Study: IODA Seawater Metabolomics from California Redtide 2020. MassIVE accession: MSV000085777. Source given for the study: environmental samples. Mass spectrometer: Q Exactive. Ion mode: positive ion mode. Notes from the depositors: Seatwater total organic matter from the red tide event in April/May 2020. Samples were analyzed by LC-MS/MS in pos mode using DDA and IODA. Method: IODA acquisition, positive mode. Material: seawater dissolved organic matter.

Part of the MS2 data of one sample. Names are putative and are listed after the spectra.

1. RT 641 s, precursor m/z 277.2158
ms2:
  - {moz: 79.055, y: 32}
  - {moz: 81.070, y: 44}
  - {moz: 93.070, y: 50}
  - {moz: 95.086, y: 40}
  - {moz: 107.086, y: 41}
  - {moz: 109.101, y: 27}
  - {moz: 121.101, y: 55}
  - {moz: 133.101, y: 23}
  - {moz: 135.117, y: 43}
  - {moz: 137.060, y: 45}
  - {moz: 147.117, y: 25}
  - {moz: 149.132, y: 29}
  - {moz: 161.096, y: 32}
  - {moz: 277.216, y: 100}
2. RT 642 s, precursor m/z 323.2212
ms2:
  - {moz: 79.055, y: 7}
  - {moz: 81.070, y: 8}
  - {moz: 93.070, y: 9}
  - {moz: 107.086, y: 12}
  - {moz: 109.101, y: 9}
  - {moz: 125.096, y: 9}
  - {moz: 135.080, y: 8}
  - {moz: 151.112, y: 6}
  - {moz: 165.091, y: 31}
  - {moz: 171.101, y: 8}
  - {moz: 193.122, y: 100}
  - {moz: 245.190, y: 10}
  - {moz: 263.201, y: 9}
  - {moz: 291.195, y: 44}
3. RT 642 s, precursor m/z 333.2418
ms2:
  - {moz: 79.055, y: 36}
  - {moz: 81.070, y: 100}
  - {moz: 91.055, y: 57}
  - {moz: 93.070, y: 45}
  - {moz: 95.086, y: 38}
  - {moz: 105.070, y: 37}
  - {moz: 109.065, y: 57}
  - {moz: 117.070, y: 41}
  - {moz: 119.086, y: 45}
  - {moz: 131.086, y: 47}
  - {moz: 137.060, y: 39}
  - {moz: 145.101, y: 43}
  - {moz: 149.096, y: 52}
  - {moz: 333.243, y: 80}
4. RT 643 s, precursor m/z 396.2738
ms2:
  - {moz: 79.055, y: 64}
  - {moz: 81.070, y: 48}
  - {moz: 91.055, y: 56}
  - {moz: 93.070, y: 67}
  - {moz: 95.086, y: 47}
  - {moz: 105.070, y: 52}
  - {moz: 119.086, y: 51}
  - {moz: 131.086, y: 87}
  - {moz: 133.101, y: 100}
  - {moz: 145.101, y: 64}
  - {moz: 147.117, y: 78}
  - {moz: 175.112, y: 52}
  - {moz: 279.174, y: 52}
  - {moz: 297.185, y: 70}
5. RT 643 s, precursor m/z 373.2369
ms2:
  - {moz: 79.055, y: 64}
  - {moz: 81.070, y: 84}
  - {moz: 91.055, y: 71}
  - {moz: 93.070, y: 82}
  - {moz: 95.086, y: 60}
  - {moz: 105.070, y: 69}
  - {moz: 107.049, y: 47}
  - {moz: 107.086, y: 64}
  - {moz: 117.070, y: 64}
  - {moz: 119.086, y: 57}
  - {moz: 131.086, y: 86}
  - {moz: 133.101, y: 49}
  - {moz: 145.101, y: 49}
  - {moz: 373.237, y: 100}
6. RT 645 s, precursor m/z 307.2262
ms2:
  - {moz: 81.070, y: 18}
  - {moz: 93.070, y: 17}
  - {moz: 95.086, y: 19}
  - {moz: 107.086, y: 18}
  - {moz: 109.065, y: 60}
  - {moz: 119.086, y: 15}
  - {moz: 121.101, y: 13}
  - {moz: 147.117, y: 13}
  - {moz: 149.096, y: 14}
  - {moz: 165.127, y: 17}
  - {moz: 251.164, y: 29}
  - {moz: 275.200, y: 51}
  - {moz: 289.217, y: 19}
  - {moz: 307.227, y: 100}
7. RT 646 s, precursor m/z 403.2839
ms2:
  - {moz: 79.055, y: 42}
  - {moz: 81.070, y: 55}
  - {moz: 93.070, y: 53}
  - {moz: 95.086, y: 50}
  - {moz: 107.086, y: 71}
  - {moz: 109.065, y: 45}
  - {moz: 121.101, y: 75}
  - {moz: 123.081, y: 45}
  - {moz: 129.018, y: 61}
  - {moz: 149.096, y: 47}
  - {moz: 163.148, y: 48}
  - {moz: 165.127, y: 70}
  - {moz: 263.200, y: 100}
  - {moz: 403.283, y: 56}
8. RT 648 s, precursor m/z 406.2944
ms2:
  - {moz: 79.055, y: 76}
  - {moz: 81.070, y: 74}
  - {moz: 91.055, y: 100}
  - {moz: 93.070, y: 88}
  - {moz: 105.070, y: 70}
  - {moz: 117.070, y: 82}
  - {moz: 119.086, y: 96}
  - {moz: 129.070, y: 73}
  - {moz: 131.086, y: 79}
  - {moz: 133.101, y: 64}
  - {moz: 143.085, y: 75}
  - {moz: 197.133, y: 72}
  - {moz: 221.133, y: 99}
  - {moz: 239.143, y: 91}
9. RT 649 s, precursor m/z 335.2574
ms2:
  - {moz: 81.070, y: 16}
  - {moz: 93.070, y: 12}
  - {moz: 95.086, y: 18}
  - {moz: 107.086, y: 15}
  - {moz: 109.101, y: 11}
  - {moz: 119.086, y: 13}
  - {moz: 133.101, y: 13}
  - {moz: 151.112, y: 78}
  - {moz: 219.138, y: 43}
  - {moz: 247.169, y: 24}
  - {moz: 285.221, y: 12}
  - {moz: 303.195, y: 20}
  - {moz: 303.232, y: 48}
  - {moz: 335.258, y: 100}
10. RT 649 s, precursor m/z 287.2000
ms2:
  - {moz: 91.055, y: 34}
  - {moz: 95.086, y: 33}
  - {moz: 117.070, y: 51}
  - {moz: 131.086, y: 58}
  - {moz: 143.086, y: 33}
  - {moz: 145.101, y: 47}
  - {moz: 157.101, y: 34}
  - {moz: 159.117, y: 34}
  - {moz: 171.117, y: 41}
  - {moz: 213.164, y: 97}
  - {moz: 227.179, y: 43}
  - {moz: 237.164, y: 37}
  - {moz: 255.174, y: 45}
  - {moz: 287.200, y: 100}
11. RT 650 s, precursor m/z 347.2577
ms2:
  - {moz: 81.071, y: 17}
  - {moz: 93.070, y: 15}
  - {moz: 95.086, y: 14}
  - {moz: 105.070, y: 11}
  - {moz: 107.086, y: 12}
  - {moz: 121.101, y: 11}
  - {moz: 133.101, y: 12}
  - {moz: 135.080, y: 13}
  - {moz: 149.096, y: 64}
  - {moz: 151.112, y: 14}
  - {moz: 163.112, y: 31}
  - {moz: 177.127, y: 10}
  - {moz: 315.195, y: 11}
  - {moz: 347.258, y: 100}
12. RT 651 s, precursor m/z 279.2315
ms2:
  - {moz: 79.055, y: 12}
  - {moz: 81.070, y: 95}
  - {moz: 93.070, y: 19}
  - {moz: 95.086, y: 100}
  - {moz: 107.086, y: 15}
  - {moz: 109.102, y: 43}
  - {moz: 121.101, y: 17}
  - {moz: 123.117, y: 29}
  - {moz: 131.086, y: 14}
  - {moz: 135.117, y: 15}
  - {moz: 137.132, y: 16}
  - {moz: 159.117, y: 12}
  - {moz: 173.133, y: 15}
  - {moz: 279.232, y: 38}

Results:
1 (277.2158): The ion is C18H29O2+.
2 (323.2212): Ion C19H31O4+, likely [M+H]+ of C19H30O4; structure open. Confidence 0.96.
3 (333.2418): Fragments: 149.096 C10H13O+, 109.065 C7H9O+, 91.055 C7H7+, 81.070 C6H9+. The ion is C21H33O3+. Confidence 1.00.
4 (396.2738): Ion C22H38NO5+, likely [M+NH4]+ of C22H34O5; structure open. Confidence 0.98.
5 (373.2369): The ion is C23H33O4+.
6 (307.2262): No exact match. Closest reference: FA 18:3;O2 ([M+H-H2O]+ 293.2111), shifted by +14.0157 (+CH2). That gives C19H31O3+. The link is tentative.
7 (403.2839): The ion is C25H39O4+.
8 (406.2944): Ion C24H40NO4+, likely [M+NH4]+ of C24H36O4; structure open.
9 (335.2574): The ion is C21H35O3+.
10 (287.2000): The ion is C19H27O2+.
11 (347.2577): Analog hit: 7-ethenyl-1,4a,7-trimethyl-6-oxo-2,3,4,8,8a,9,10,10a-octahydrophenanthrene-1-carboxylic acid | C=CC1(C)CC2=C(CC1=O)C1(C)CCCC(C)(C(=O)O)C1CC2 | [M+H]+ | delta +30.0470 | +C2H6. Formula C22H34O3, [M+H]+. The link is tentative.
12 (279.2315): Assigned ions: 109.102 C8H13+, 95.086 C7H11+, 81.070 C6H9+. The ion is C18H31O2+. Confidence 1.00.
